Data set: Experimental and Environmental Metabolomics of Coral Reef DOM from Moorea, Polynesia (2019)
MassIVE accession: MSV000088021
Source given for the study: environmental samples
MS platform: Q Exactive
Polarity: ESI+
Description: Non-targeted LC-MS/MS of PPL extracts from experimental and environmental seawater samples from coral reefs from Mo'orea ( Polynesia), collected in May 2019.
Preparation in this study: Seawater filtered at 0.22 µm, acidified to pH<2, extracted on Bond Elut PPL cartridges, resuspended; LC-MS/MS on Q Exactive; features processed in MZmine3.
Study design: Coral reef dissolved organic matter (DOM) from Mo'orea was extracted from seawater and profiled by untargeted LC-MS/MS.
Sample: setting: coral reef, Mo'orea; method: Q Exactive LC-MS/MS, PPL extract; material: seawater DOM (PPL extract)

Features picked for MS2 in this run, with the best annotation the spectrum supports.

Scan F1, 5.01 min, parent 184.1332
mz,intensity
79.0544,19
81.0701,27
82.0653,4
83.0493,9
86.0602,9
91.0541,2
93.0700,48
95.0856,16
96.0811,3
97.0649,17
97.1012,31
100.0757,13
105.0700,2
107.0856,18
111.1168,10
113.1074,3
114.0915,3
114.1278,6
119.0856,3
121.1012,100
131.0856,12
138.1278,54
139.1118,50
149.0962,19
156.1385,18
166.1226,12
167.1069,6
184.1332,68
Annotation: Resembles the [M+H-H2O]+ spectrum of Sebacic acid (O=C(O)CCCCCCCCC(=O)O, m/z 185.1172); the precursor differs by +HN -O. (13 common, 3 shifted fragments) Ion formula C10H18NO2+. Treat the relationship as a lead only.
Peak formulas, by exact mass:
  79.0544 C6H7+
  81.0701 C6H9+
  82.0653 C5H8N+
  83.0493 C5H7O+
  93.0700 C7H9+
  95.0856 C7H11+
  96.0811 C6H10N+
  97.0649 C6H9O+
  97.1012 C7H13+
  107.0856 C8H11+
  111.1168 C8H15+
  119.0856 C9H11+
  131.0856 C10H11+
  138.1278 C9H16N+
  139.1118 C9H15O+
  149.0962 C10H13O+
  156.1385 C9H18NO+
  166.1226 C10H16NO+
  167.1069 C10H15O2+
  184.1332 precursor

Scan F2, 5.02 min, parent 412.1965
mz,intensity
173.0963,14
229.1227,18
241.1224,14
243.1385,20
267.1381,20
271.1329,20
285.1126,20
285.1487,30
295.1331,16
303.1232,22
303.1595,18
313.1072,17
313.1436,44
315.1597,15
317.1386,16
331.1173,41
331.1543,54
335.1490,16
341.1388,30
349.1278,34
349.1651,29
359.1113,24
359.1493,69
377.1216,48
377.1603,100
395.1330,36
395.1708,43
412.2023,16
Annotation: Ion C20H30NO8+, likely [M+NH4]+ of C20H26O8; structure open.
Peak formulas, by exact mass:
  173.0963 C12H13O+
  229.1227 C15H17O2+
  243.1385 C16H19O2+
  267.1381 C18H19O2+
  271.1329 C17H19O3+
  285.1126 C17H17O4+
  285.1487 C18H21O3+
  295.1331 C19H19O3+
  303.1232 C17H19O5+
  303.1595 C18H23O4+
  313.1072 C18H17O5+
  313.1436 C19H21O4+
  315.1597 C19H23O4+
  317.1386 C18H21O5+
  331.1173 C18H19O6+
  331.1543 C19H23O5+
  335.1490 C18H23O6+
  341.1388 C20H21O5+
  349.1278 C18H21O7+
  349.1651 C19H25O6+
  359.1493 C20H23O6+
  377.1603 C20H25O7+
  395.1708 C20H27O8+

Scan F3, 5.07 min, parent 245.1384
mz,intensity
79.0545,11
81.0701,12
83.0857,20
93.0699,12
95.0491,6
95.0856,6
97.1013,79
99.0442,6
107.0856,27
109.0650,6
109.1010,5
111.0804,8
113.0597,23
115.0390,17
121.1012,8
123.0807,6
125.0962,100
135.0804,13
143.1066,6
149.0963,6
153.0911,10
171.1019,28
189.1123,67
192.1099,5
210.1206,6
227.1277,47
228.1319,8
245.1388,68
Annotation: The ion is C12H21O5+.
Peak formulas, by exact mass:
  79.0545 C6H7+
  81.0701 C6H9+
  83.0857 C6H11+
  93.0699 C7H9+
  95.0491 C6H7O+
  95.0856 C7H11+
  97.1013 C7H13+
  99.0442 C5H7O2+
  107.0856 C8H11+
  109.0650 C7H9O+
  109.1010 C8H13+
  111.0804 C7H11O+
  113.0597 C6H9O2+
  115.0390 C5H7O3+
  123.0807 C8H11O+
  125.0962 C8H13O+
  135.0804 C9H11O+
  143.1066 C8H15O2+
  149.0963 C10H13O+
  153.0911 C9H13O2+
  171.1019 C9H15O3+
  189.1123 C9H17O4+
  227.1277 C12H19O4+
  245.1388 precursor

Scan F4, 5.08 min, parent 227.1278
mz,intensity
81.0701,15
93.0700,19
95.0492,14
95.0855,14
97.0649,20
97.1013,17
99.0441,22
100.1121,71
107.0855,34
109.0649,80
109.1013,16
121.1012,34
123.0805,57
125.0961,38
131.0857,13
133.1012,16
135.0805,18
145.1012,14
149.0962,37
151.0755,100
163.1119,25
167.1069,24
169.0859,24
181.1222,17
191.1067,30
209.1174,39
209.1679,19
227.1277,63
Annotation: The ion is C12H19O4+.
Peak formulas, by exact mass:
  81.0701 C6H9+
  93.0700 C7H9+
  95.0492 C6H7O+
  95.0855 C7H11+
  97.0649 C6H9O+
  97.1013 C7H13+
  99.0441 C5H7O2+
  107.0855 C8H11+
  109.0649 C7H9O+
  109.1013 C8H13+
  123.0805 C8H11O+
  125.0961 C8H13O+
  131.0857 C10H11+
  133.1012 C10H13+
  135.0805 C9H11O+
  145.1012 C11H13+
  149.0962 C10H13O+
  151.0755 C9H11O2+
  163.1119 C11H15O+
  167.1069 C10H15O2+
  169.0859 C9H13O3+
  181.1222 C11H17O2+
  191.1067 C12H15O2+
  209.1174 C12H17O3+
  227.1277 precursor

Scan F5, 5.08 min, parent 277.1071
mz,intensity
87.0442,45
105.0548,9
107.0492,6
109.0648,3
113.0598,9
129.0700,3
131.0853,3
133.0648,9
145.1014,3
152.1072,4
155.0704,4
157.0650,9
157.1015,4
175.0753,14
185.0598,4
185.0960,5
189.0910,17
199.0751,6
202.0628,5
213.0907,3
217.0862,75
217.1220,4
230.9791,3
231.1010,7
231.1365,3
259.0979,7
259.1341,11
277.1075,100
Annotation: The ion is C15H17O5+.
Peak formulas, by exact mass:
  87.0442 C4H7O2+
  105.0548 C4H9O3+
  107.0492 C7H7O+
  109.0648 C7H9O+
  113.0598 C6H9O2+
  129.0700 C10H9+
  133.0648 C9H9O+
  145.1014 C11H13+
  155.0704 C8H11O3+
  157.0650 C11H9O+
  157.1015 C12H13+
  175.0753 C11H11O2+
  185.0598 C12H9O2+
  185.0960 C13H13O+
  189.0910 C12H13O2+
  199.0751 C13H11O2+
  213.0907 C14H13O2+
  217.0862 C13H13O3+
  231.1010 C14H15O3+
  277.1075 precursor
